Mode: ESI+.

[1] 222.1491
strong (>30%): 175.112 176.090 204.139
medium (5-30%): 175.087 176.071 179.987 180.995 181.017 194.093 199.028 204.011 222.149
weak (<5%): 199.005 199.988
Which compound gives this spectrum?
Ion formula C13H20NO2+; adduct and structure open. CE 15.
Peaks:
  175.112 C12H15O+ (CH5NO lost)
  204.139 C13H18NO+ (H2O lost)
  222.149 precursor

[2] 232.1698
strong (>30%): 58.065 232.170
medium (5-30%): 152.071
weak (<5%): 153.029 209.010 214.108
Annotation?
Ion formula C15H22NO+; adduct and structure open. CE 15.
Chance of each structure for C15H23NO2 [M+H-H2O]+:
  N,O-Desmethyltramadol, CN(C)CC1CCCCC1(O)c1cccc(O)c1 (30%)
  none of these (70%)
Peaks:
  58.065 C3H8N+
  232.170 precursor

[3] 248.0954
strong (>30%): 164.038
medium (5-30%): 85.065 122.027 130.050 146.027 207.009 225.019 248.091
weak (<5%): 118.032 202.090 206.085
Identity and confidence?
Likely formula C10H17NO4S ([M+H]+, ion C10H18NO4S+). CE 10.
Chance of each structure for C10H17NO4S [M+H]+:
  CC(=O)NC(CSC(C)(C)CC=O)C(=O)O (in silico) (20%)
  CC(=O)CC(C)SCC(NC(C)=O)C(=O)O (in silico) (3%)
  none of these (77%)
Peaks:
  85.065 C5H9O+
  122.027 C3H8NO2S+
  130.050 C5H8NO3+
  146.027 C5H8NO2S+
  164.038 C5H10NO3S+ (C5H8O lost)

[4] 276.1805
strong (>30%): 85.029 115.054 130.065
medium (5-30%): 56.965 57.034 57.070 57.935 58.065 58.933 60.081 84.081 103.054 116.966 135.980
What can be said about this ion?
Fragments are those of a acylcarnitine. Mass fits CAR 6:0;O, C13H25NO5, as [M+H]+. The places of the oxygens and of any double bond are not determined. CE 80.
Peaks:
  57.034 C3H5O+
  57.070 C4H9+
  58.065 C3H8N+
  60.081 C3H10N+
  84.081 C5H10N+
  85.029 C4H5O2+
  103.054 C8H7+
  115.054 C9H7+
  130.065 C9H8N+

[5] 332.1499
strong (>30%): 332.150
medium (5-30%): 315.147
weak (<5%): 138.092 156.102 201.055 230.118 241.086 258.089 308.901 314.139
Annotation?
Likely formula C18H21NO5 ([M+H]+, ion C18H22NO5+). CE 25.
Peaks:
  138.092 C8H12NO+
  156.102 C8H14NO2+
  201.055 C12H9O3+
  230.118 C14H16NO2+
  241.086 C15H13O3+ (C3H9NO2 lost)
  258.089 C15H14O4+•
  314.139 C18H20NO4+ (H2O lost)
  315.147 C18H21NO4+•
  332.150 precursor

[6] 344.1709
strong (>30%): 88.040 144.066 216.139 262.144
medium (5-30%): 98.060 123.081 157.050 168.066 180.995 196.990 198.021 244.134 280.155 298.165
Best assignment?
Ion formula C16H26NO7+; adduct and structure open. Likely class: Carboxylic acids and derivatives. CE 40.
Peaks:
  88.040 C3H6NO2+
  98.060 C5H8NO+
  123.081 C8H11O+
  144.066 C6H10NO3+
  157.050 C7H9O4+
  168.066 C8H10NO3+
  216.139 C14H18NO+
  244.134 C15H18NO2+
  262.144 C15H20NO3+ (CH6O4 lost)
  280.155 C15H22NO4+ (CH2O2 + H2O lost)
  298.165 C15H24NO5+ (CH2O2 lost)

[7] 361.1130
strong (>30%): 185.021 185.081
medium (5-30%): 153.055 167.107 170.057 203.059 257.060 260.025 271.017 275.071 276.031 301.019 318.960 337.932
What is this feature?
Likely formula C15H20O10 ([M+H]+, ion C15H21O10+). Likely class: Organooxygen compounds. CE 20.
Peaks:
  153.055 C8H9O3+
  167.107 C10H15O2+
  170.057 C8H10O4+•
  185.081 C9H13O4+

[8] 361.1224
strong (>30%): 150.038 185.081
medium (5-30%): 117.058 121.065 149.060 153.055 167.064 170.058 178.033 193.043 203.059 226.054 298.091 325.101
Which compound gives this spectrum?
Likely formula C18H20N2O4S ([M+H]+, ion C18H21N2O4S+). Likely class: Benzothiazepines. CE 30.
Peaks:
  121.065 C8H9O+
  149.060 C9H9O2+
  150.038 C8H8NS+
  153.055 C8H9O3+
  167.064 C8H11N2S+
  170.058 C8H10O4+•
  178.033 C9H8NOS+
  185.081 C9H13O4+
  193.043 C9H9N2OS+
  226.054 C10H12NO3S+
  298.091 C17H16NO2S+ (CH5NO2 lost)
  325.101 C18H17N2O2S+ (2 H2O lost)

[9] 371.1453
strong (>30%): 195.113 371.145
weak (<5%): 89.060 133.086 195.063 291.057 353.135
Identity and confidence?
Best ion formula, uncertain: C16H23N2O8+. CE 10.
Peaks:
  195.113 C10H15N2O2+
  353.135 C16H21N2O7+ (H2O lost)
  371.145 precursor

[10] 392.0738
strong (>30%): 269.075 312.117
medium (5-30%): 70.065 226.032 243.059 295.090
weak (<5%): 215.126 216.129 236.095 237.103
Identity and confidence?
Likely formula C17H17N3O4S2 ([M+H]+, ion C17H18N3O4S2+). CE 40.
Chance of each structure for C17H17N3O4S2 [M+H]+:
  O=S(=O)(O)Oc1ccc2c(c1)Sc1ccccc1C(N1CCNCC1)=N2 (in silico) (22%)
  none of these (78%)
Peaks:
  70.065 C4H8N+
  243.059 C13H11N2OS+
  269.075 C15H13N2OS+
  295.090 C17H15N2OS+ (H3NO3S lost)
  312.117 C17H18N3OS+ (SO3 lost)

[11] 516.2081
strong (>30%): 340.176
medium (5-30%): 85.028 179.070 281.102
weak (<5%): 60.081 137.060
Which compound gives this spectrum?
Best ion formula, uncertain: C23H34NO12+. CE 30.
Peaks:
  85.028 C4H5O2+
  137.060 C8H9O2+
  179.070 C10H11O3+
  281.102 C14H17O6+
  340.176 C17H26NO6+

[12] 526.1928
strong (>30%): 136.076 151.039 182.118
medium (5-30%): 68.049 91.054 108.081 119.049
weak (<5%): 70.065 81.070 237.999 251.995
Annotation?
Best ion formula, uncertain: C24H32NO12+. CE 50.
Peaks:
  91.054 C7H7+
  119.049 C8H7O+
  151.039 C8H7O3+
  182.118 C10H16NO2+

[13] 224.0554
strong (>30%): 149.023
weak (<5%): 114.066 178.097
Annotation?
Ion formula C10H10NO5+; adduct and structure open. CE 25.
Peaks:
  149.023 C8H5O3+ (C2H5NO2 lost)

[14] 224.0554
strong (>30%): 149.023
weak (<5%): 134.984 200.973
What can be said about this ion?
Ion formula C10H10NO5+; adduct and structure open. CE 20.
Peaks:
  149.023 C8H5O3+ (C2H5NO2 lost)

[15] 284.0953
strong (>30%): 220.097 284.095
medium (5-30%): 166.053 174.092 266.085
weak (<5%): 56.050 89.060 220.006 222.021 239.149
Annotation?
Likely formula C13H17NO4S ([M+H]+, ion C13H18NO4S+). Likely class: Carboxylic acids and derivatives. CE 10.
Chance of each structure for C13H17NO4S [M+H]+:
  4-methylsulfinyl-2-[(2-phenylacetyl)amino]butanoic acid, CS(=O)CCC(NC(=O)Cc1ccccc1)C(=O)O (in silico) (22%)
  none of these (78%)
Peaks:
  56.050 C3H6N+
  166.053 C5H12NO3S+
  174.092 C11H12NO+
  220.097 C12H14NO3+ (CH4OS lost)
  266.085 C13H16NO3S+ (H2O lost)
  284.095 precursor

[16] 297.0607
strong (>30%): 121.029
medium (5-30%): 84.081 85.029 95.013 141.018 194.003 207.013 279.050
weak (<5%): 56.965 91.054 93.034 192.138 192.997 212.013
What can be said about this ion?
Ion formula C13H13O8+; adduct and structure open. CE 50.
Chance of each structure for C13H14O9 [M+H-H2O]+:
  1-Salicylate glucuronide, O=C(O)c1ccccc1OC1OC(C(=O)O)C(O)C(O)C1O (20%)
  Salicylacyl glucuronide, O=C(OC1OC(C(=O)O)C(O)C(O)C1O)c1ccccc1O (6%)
  none of these (74%)
Peaks:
  85.029 C4H5O2+
  95.013 C5H3O2+
  121.029 C7H5O2+
  141.018 C6H5O4+
  207.013 C6H7O8+ (C7H6 lost)
  279.050 C13H11O7+ (H2O lost)

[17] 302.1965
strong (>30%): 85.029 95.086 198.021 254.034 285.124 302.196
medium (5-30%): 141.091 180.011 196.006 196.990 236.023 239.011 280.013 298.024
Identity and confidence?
[M+H]+ of CAR 8:1;O, C15H27NO5 (rule-based lipid annotation). CE 25.
Peaks:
  85.029 C4H5O2+
  95.086 C7H11+
  141.091 C8H13O2+
  302.196 precursor

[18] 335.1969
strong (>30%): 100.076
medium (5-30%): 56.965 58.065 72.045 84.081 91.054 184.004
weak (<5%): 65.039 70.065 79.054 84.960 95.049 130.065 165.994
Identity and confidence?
Ion formula C18H27N2O4+; adduct and structure open. CE 80.
Peaks:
  58.065 C3H8N+
  72.045 C3H6NO+
  84.081 C5H10N+
  91.054 C7H7+
  100.076 C5H10NO+

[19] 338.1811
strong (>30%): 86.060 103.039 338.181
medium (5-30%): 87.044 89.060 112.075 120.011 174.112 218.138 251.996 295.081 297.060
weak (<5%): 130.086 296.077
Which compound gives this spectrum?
Likely formula C14H27NO8 ([M+H]+, ion C14H28NO8+). CE 25.
Chance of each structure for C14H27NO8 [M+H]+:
  CC(=O)NCCOCCOCCOCCOCCOCC(=O)O (32%)
  none of these (68%)
Peaks:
  86.060 C4H8NO+
  87.044 C4H7O2+
  89.060 C4H9O2+
  103.039 C4H7O3+
  112.075 C6H10NO+
  130.086 C6H12NO2+
  174.112 C8H16NO3+
  218.138 C10H20NO4+
  338.181 precursor

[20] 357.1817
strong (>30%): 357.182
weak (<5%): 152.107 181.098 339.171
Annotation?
Ion formula C20H25N2O4+; adduct and structure open. CE 25.
Peaks:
  152.107 C9H14NO+
  181.098 C9H13N2O2+
  339.171 C20H23N2O3+ (H2O lost)
  357.182 precursor

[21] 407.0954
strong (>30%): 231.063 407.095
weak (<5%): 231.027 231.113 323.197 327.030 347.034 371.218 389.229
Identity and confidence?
Likely formula C17H20O10 ([M+Na]+, ion C17H20NaO10+). CE 15.
Chance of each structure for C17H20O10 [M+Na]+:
  O=C1CCC(Cc2ccc(OC3OC(C(=O)O)C(O)C(O)C3O)c(O)c2)O1 (4%)
  O=C1CCC(Cc2cc(O)cc(OC3OC(C(=O)O)C(O)C(O)C3O)c2)O1 (4%)
  COc1cc(C=CC(C)=O)c(O)cc1OC1OC(C(=O)O)C(O)C(O)C1O (3%)
  none of these (89%)
Peaks:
  231.027 C10H8NaO5+
  231.063 C11H12NaO4+
  407.095 precursor

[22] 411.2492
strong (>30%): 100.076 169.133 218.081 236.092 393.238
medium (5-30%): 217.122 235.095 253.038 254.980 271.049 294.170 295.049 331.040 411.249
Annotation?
Best ion formula, uncertain: C21H35N2O6+. CE 25.
Peaks:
  100.076 C5H10NO+
  169.133 C9H17N2O+
  217.122 C14H17O2+
  218.081 C12H12NO3+
  236.092 C12H14NO4+
  294.170 C16H24NO4+
  393.238 C21H33N2O5+ (H2O lost)
  411.249 precursor

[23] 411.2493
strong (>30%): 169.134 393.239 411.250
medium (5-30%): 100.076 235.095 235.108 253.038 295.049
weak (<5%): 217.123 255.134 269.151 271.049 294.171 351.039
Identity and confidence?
Best ion formula, uncertain: C21H35N2O6+. CE 20.
Peaks:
  100.076 C5H10NO+
  169.134 C9H17N2O+
  235.108 C12H15N2O3+
  393.239 C21H33N2O5+ (H2O lost)
  411.250 precursor

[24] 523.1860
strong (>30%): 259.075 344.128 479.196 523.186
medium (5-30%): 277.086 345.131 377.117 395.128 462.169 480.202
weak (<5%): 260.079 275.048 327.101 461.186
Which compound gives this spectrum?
Formula only (level 4): C24H23FN8O5, [M+H]+. CE 20.
Peaks:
  377.117 C19H14FN6O2+
  395.128 C19H16FN6O3+
  461.186 C23H22FN8O2+ (CH2O3 lost)
  462.169 C23H21FN7O3+ (CH3NO2 lost)
  479.196 C23H24FN8O3+ (CO2 lost)
  523.186 precursor

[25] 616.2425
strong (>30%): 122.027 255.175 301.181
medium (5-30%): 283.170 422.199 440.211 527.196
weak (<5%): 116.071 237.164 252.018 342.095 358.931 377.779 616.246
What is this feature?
Likely formula C28H41NO12S ([M+H]+, ion C28H42NO12S+). CE 25.
Peaks:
  116.071 C5H10NO2+
  122.027 C3H8NO2S+
  237.164 C18H21+
  252.018 C7H10NO7S+
  255.175 C18H23O+
  283.170 C19H23O2+
  301.181 C19H25O3+
  422.199 C22H32NO5S+
  440.211 C22H34NO6S+
  527.196 C25H35O10S+ (C3H7NO2 lost)
  616.246 precursor

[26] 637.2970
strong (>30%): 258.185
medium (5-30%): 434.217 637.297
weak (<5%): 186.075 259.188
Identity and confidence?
Likely formula C31H44N2O12 ([M+H]+, ion C31H45N2O12+). CE 30.
Peaks:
  258.185 C17H24NO+
  434.217 C23H32NO7+
  637.297 precursor

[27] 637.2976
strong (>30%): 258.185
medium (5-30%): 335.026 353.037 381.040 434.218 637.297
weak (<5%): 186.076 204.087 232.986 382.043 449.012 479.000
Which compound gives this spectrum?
Likely formula C31H44N2O12 ([M+H]+, ion C31H45N2O12+). CE 25.
Peaks:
  258.185 C17H24NO+
  434.218 C23H32NO7+
  637.297 precursor

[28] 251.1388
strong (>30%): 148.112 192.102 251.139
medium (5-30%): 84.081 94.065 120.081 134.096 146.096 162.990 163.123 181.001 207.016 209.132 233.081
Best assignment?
Ion formula C13H19N2O3+; adduct and structure open. CE 20.
Peaks:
  84.081 C5H10N+
  94.065 C6H8N+
  120.081 C8H10N+
  134.096 C9H12N+
  146.096 C10H12N+
  148.112 C10H14N+
  163.123 C10H15N2+ (C3H4O3 lost)
  192.102 C11H14NO2+ (C2H5NO lost)
  251.139 precursor

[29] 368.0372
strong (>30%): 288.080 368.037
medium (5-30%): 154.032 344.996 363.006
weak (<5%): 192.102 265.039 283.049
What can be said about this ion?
Likely formula C14H13N3O5S2 ([M+H]+, ion C14H14N3O5S2+). CE 20.
Chance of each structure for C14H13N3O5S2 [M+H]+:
  Cc1c(CSc2nc3ccc(OS(=O)(=O)O)cc3[nH]2)[nH]ccc1=O (in silico) (11%)
  none of these (89%)
Peaks:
  154.032 C7H8NOS+
  288.080 C14H14N3O2S+ (SO3 lost)
  368.037 precursor

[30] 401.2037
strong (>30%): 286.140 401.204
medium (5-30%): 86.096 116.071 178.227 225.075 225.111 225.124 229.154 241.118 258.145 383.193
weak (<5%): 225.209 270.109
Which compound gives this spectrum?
Likely formula C17H28N4O7 ([M+H]+, ion C17H29N4O7+). CE 10.
Peaks:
  86.096 C5H12N+
  116.071 C5H10NO2+
  225.075 C11H13O5+
  225.124 C11H17N2O3+
  229.154 C11H21N2O3+
  241.118 C11H17N2O4+
  258.145 C11H20N3O4+
  270.109 C11H16N3O5+
  286.140 C12H20N3O5+
  383.193 C17H27N4O6+ (H2O lost)
  401.204 precursor

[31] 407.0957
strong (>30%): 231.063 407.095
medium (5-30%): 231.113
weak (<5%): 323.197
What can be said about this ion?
Likely formula C17H20O10 ([M+Na]+, ion C17H20NaO10+). CE 25.
Chance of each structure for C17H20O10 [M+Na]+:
  O=C1CCC(Cc2ccc(OC3OC(C(=O)O)C(O)C(O)C3O)c(O)c2)O1 (5%)
  O=C1CCC(Cc2cc(O)cc(OC3OC(C(=O)O)C(O)C(O)C3O)c2)O1 (4%)
  COc1cc(C=CC(C)=O)c(O)cc1OC1OC(C(=O)O)C(O)C(O)C1O (3%)
  none of these (88%)
Peaks:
  231.063 C11H12NaO4+
  407.095 precursor

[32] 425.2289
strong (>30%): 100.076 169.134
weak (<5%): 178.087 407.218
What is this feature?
Formula C21H32N2O7 ([M+H]+), rings plus double bonds: 7. No structure assigned. CE 40.
Peaks:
  100.076 C5H10NO+
  169.134 C9H17N2O+

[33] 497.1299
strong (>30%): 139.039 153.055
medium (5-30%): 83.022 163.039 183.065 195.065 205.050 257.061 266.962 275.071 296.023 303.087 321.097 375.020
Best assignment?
Likely formula C22H24O13 ([M+H]+, ion C22H25O13+). CE 30.
Peaks:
  139.039 C7H7O3+
  153.055 C8H9O3+
  163.039 C9H7O3+
  183.065 C9H11O4+
  195.065 C10H11O4+
  205.050 C11H9O4+
  303.087 C16H15O6+
  321.097 C16H17O7+
  375.020 C13H11O13+

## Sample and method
Source given for the study: Homo sapiens
Study: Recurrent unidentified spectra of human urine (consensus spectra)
